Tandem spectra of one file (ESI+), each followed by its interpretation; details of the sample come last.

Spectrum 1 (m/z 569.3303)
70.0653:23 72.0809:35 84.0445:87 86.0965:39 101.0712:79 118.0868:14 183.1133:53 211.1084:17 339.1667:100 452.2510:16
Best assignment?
C26H45N6O8+; most likely C26H44N6O8 as [M+H]+. No structure assigned. Class: Polypeptides. Estimated probability 0.93. It comes off at 4.5 min.
Peaks: 452.2510 C21H34N5O6+ | 339.1667 C15H23N4O5+ | 211.1084 C10H15N2O3+ | 183.1133 C9H15N2O2+ | 118.0868 C5H12NO2+ | 101.0712 C4H9N2O+ | 86.0965 C5H12N+ | 84.0445 C4H6NO+ | 72.0809 C4H10N+ | 70.0653 C4H8N+
Ranked candidates for C26H44N6O8 [M+H]+: CCC(C)C(NC(=O)C(CCC(N)=O)NC(=O)C(NC(=O)C1CCC(=O)N1)C(C)C)C(=O)NC(C(=O)O)C(C)C (in silico), p=6% | CC(C)CC(NC(=O)C(CCC(N)=O)NC(=O)C(NC(=O)C1CCC(=O)N1)C(C)C)C(=O)NC(C(=O)O)C(C)C (in silico), p=5% | not listed, p=89%

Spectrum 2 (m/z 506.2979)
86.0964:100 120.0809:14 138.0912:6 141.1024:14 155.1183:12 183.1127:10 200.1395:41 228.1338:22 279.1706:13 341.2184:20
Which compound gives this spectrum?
C25H40N5O6+; most likely C25H39N5O6 as [M+H]+. No structure assigned. Estimated probability 0.96. It comes off at 4.7 min.
Peaks: 341.2184 C16H29N4O4+ | 279.1706 C15H23N2O3+ | 228.1338 C10H18N3O3+ | 200.1395 C9H18N3O2+ | 183.1127 C9H15N2O2+ | 155.1183 C8H15N2O+ | 141.1024 C7H13N2O+ | 138.0912 C8H12NO+ | 120.0809 C8H10N+ | 86.0964 C5H12N+

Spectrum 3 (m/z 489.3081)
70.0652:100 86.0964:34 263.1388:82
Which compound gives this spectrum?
The ion is C26H41N4O5+. Class: Polypeptides. Estimated probability 0.99. It comes off at 4.7 min.
Peaks: 263.1388 C14H19N2O3+ | 86.0964 C5H12N+ | 70.0652 C4H8N+

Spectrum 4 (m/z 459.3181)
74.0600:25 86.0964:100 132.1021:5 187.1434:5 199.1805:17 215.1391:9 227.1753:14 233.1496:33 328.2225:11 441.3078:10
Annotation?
C22H43N4O6+; most likely C22H42N4O6 as [M+H]+. No structure assigned. Class: Polypeptides. Estimated probability 1.00. It comes off at 4.5 min.
Peaks: 441.3078 C22H41N4O5+ (H2O lost) | 328.2225 C16H30N3O4+ | 233.1496 C10H21N2O4+ | 227.1753 C12H23N2O2+ | 215.1391 C10H19N2O3+ | 199.1805 C11H23N2O+ | 187.1434 C9H19N2O2+ | 132.1021 C6H14NO2+ | 86.0964 C5H12N+ | 74.0600 C3H8NO+

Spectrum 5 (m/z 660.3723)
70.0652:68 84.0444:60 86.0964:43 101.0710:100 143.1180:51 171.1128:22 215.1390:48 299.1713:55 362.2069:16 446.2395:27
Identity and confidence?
C32H50N7O8+; most likely C32H49N7O8 as [M+H]+. No structure assigned. Class: Polypeptides. Estimated probability 0.98. It comes off at 4.6 min.
Peaks: 446.2395 C22H32N5O5+ | 362.2069 C19H28N3O4+ | 299.1713 C13H23N4O4+ | 215.1390 C10H19N2O3+ | 171.1128 C8H15N2O2+ | 143.1180 C7H15N2O+ | 101.0710 C4H9N2O+ | 86.0964 C5H12N+ | 84.0444 C4H6NO+ | 70.0652 C4H8N+
Ranked candidates for C32H49N7O8 [M+H]+: CC(C)CC(NC(=O)CN)C(=O)NC(CCC(N)=O)C(=O)NC(Cc1ccccc1)C(=O)N1CCCC1C(=O)NC(C(=O)O)C(C)C (in silico), p=15% | not listed, p=85%

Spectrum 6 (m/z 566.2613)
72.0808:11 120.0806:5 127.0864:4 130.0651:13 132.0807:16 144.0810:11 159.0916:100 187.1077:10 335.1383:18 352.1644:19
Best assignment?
C29H36N5O7+; most likely C29H35N5O7 as [M+H]+. No structure assigned. Class: Polypeptides. Estimated probability 0.96. It comes off at 4.7 min.
Peaks: 335.1383 C20H19N2O3+ | 187.1077 C8H15N2O3+ | 159.0916 C10H11N2+ | 144.0810 C10H10N+ | 132.0807 C9H10N+ | 130.0651 C9H8N+ | 127.0864 C6H11N2O+ | 120.0806 C8H10N+ | 72.0808 C4H10N+
Ranked candidates for C29H35N5O7 [M+H]+: CC(C)C(NC(=O)C(N)CC(=O)O)C(=O)NC(Cc1c[nH]c2ccccc12)C(=O)NC(Cc1ccccc1)C(=O)O (in silico), p=13% | CC(C)C(N)C(=O)NC(CC(=O)O)C(=O)NC(Cc1c[nH]c2ccccc12)C(=O)NC(Cc1ccccc1)C(=O)O (in silico), p=5% | not listed, p=82%

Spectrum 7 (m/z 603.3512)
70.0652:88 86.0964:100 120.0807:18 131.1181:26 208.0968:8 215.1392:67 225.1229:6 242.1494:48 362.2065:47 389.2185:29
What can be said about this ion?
The ion is C30H47N6O7+. This ion alone may not settle the call. Estimated probability 0.92. It comes off at 4.5 min.
Peaks: 389.2185 C20H29N4O4+ | 362.2065 C19H28N3O4+ | 242.1494 C11H20N3O3+ | 225.1229 C11H17N2O3+ | 215.1392 C10H19N2O3+ | 208.0968 C11H14NO3+ | 131.1181 C6H15N2O+ | 120.0807 C8H10N+ | 86.0964 C5H12N+ | 70.0652 C4H8N+

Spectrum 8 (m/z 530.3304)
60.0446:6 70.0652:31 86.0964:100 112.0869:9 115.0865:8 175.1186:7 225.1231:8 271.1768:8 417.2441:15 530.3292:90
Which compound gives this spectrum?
C23H44N7O7+; most likely C23H43N7O7 as [M+H]+. No structure assigned. Estimated probability 0.94. It comes off at 4.3 min.
Peaks: 530.3292 precursor | 271.1768 C12H23N4O3+ | 225.1231 C11H17N2O3+ | 175.1186 C6H15N4O2+ | 115.0865 C5H11N2O+ | 112.0869 C5H10N3+ | 86.0964 C5H12N+ | 70.0652 C4H8N+ | 60.0446 C2H6NO+

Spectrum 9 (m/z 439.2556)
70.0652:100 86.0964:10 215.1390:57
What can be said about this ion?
C21H35N4O6+; most likely C21H34N4O6 as [M+H]+. No structure assigned. Class: Polypeptides. Estimated probability 0.98. It comes off at 4.6 min.
Peaks: 215.1390 C10H19N2O3+ | 86.0964 C5H12N+ | 70.0652 C4H8N+
Ranked candidates for C21H34N4O6 [M+H]+: CCC(C)C(NC(=O)C1CCC(=O)N1)C(=O)N1CCCC1C(=O)NC(C(=O)O)C(C)C (in silico), p=7% | CC(C)CC(NC(=O)C1CCC(=O)N1)C(=O)N1CCCC1C(=O)NC(C(=O)O)C(C)C (in silico), p=5% | not listed, p=88%

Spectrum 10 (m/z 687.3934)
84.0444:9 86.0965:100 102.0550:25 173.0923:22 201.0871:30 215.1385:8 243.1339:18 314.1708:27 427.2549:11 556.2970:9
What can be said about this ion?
C31H55N6O11+; most likely C31H54N6O11 as [M+H]+. No structure assigned. Class: Carboxylic acids and derivatives. Estimated probability 0.99. It comes off at 4.6 min.
Peaks: 556.2970 C25H42N5O9+ | 314.1708 C14H24N3O5+ | 243.1339 C11H19N2O4+ | 215.1385 C10H19N2O3+ | 201.0871 C8H13N2O4+ | 173.0923 C7H13N2O3+ | 102.0550 C4H8NO2+ | 86.0965 C5H12N+ | 84.0444 C4H6NO+

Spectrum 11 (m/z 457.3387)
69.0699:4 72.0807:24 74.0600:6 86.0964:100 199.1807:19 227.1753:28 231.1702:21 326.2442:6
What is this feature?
C23H45N4O5+; most likely C23H44N4O5 as [M+H]+. No structure assigned. Estimated probability 0.98. It comes off at 4.6 min.
Peaks: 326.2442 C17H32N3O3+ | 231.1702 C11H23N2O3+ | 227.1753 C12H23N2O2+ | 199.1807 C11H23N2O+ | 86.0964 C5H12N+ | 74.0600 C3H8NO+ | 72.0807 C4H10N+ | 69.0699 C5H9+

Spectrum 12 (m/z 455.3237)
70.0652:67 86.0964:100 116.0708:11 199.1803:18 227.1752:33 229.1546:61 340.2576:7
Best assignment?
C23H43N4O5+; most likely C23H42N4O5 as [M+H]+. No structure assigned. Class: Polypeptides. Estimated probability 0.98. It comes off at 4.6 min.
Peaks: 229.1546 C11H21N2O3+ | 227.1752 C12H23N2O2+ | 199.1803 C11H23N2O+ | 116.0708 C5H10NO2+ | 86.0964 C5H12N+ | 70.0652 C4H8N+

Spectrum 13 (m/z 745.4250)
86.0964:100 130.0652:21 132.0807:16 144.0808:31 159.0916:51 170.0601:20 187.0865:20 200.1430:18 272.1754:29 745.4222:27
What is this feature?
C36H57N8O9+; most likely C36H56N8O9 as [M+H]+. No structure assigned. Class: Polypeptides. Estimated probability 0.94. It comes off at 4.7 min.
Peaks: 745.4222 precursor | 272.1754 C16H22N3O+ | 200.1430 C14H18N+ | 187.0865 C11H11N2O+ | 170.0601 C11H8NO+ | 159.0916 C10H11N2+ | 144.0808 C10H10N+ | 132.0807 C9H10N+ | 130.0652 C9H8N+ | 86.0964 C5H12N+

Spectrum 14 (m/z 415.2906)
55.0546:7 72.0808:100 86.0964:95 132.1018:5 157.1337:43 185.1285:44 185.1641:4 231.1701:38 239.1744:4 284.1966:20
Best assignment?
C20H39N4O5+; most likely C20H38N4O5 as [M+H]+. No structure assigned. Estimated probability 1.00. It comes off at 4.4 min.
Peaks: 284.1966 C14H26N3O3+ | 231.1701 C11H23N2O3+ | 185.1641 C10H21N2O+ | 185.1285 C9H17N2O2+ | 157.1337 C8H17N2O+ | 132.1018 C6H14NO2+ | 86.0964 C5H12N+ | 72.0808 C4H10N+ | 55.0546 C4H7+
Ranked candidates for C20H38N4O5 [M+H]+: CCC(C)C(NC(=O)C(NC(=O)C(NC(=O)C(C)N)C(C)CC)C(C)C)C(=O)O (in silico), p=7% | CCC(C)C(NC(=O)C(C)N)C(=O)NC(C(=O)NC(CC(C)C)C(=O)O)C(C)C (in silico), p=3% | not listed, p=90%

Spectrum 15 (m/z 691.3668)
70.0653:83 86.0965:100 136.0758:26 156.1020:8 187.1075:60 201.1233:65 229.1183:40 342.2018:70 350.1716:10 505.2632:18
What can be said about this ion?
C33H51N6O10+; most likely C33H50N6O10 as [M+H]+. No structure assigned. Class: Polypeptides. Estimated probability 1.00. It comes off at 4.3 min.
Peaks: 505.2632 C22H39N3O10+• | 350.1716 C17H24N3O5+ | 342.2018 C16H28N3O5+ | 229.1183 C10H17N2O4+ | 201.1233 C9H17N2O3+ | 187.1075 C8H15N2O3+ | 156.1020 C8H14NO2+ | 136.0758 C8H10NO+ | 86.0965 C5H12N+ | 70.0653 C4H8N+

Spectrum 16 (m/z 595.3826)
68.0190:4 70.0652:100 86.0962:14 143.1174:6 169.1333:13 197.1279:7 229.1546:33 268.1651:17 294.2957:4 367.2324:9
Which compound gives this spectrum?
C29H51N6O7+; most likely C29H50N6O7 as [M+H]+. No structure assigned. Estimated probability 0.98. It comes off at 4.7 min.
Peaks: 268.1651 C13H22N3O3+ | 229.1546 C11H21N2O3+ | 197.1279 C10H17N2O2+ | 169.1333 C9H17N2O+ | 143.1174 C7H15N2O+ | 86.0962 C5H12N+ | 70.0652 C4H8N+

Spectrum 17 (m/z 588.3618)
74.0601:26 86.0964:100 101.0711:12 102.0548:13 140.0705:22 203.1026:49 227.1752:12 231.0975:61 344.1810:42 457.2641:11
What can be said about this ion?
C27H50N5O9+; most likely C27H49N5O9 as [M+H]+. No structure assigned. Estimated probability 0.99. It comes off at 4.6 min.
Peaks: 344.1810 C15H26N3O6+ | 231.0975 C9H15N2O5+ | 227.1752 C12H23N2O2+ | 203.1026 C8H15N2O4+ | 140.0705 C7H10NO2+ | 102.0548 C4H8NO2+ | 101.0711 C4H9N2O+ | 86.0964 C5H12N+ | 74.0601 C3H8NO+

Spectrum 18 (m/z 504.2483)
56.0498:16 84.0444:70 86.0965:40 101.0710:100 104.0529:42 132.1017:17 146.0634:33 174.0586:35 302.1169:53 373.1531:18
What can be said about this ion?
C21H38N5O7S+; most likely C21H37N5O7S as [M+H]+. No structure assigned. Class: Carboxylic acids and derivatives. Estimated probability 0.99. It comes off at 4.3 min.
Peaks: 373.1531 C15H25N4O5S+ | 302.1169 C12H20N3O4S+ | 174.0586 C7H12NO2S+ | 146.0634 C6H12NOS+ | 132.1017 C6H14NO2+ | 104.0529 C4H10NS+ | 101.0710 C4H9N2O+ | 86.0965 C5H12N+ | 84.0444 C4H6NO+ | 56.0498 C3H6N+
Ranked candidates for C21H37N5O7S [M+H]+: CSCCC(NC(C)=O)C(=O)NC(CCC(N)=O)C(=O)NC(C)C(=O)NC(CC(C)C)C(=O)O (in silico), p=7% | CCC(C)C(NC(=O)C(C)NC(=O)C(CCC(N)=O)NC(=O)C(CCSC)NC(C)=O)C(=O)O (in silico), p=3% | not listed, p=90%

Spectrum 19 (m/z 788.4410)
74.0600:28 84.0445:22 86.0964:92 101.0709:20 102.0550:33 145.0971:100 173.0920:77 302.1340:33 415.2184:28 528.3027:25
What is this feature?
C35H62N7O13+; most likely C35H61N7O13 as [M+H]+. No structure assigned. Class: Carboxylic acids and derivatives. Estimated probability 0.96. It comes off at 4.6 min.
Peaks: 302.1340 C12H20N3O6+ | 173.0920 C7H13N2O3+ | 145.0971 C6H13N2O2+ | 102.0550 C4H8NO2+ | 101.0709 C4H9N2O+ | 86.0964 C5H12N+ | 84.0445 C4H6NO+ | 74.0600 C3H8NO+

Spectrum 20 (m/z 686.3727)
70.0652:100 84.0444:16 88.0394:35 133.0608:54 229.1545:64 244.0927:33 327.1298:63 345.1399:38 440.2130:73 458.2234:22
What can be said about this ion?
C30H52N7O11+; most likely C30H51N7O11 as [M+H]+. No structure assigned. Estimated probability 0.97. It comes off at 4.3 min.
Peaks: 458.2234 C19H32N5O8+ | 327.1298 C13H19N4O6+ | 244.0927 C9H14N3O5+ | 229.1545 C11H21N2O3+ | 133.0608 C4H9N2O3+ | 88.0394 C3H6NO2+ | 84.0444 C4H6NO+ | 70.0652 C4H8N+

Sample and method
Organism or sample type: Homo sapiens
Acquired on: Q Exactive
Clinical group: cystic fibrosis
Treatment: after Trikafta
Title: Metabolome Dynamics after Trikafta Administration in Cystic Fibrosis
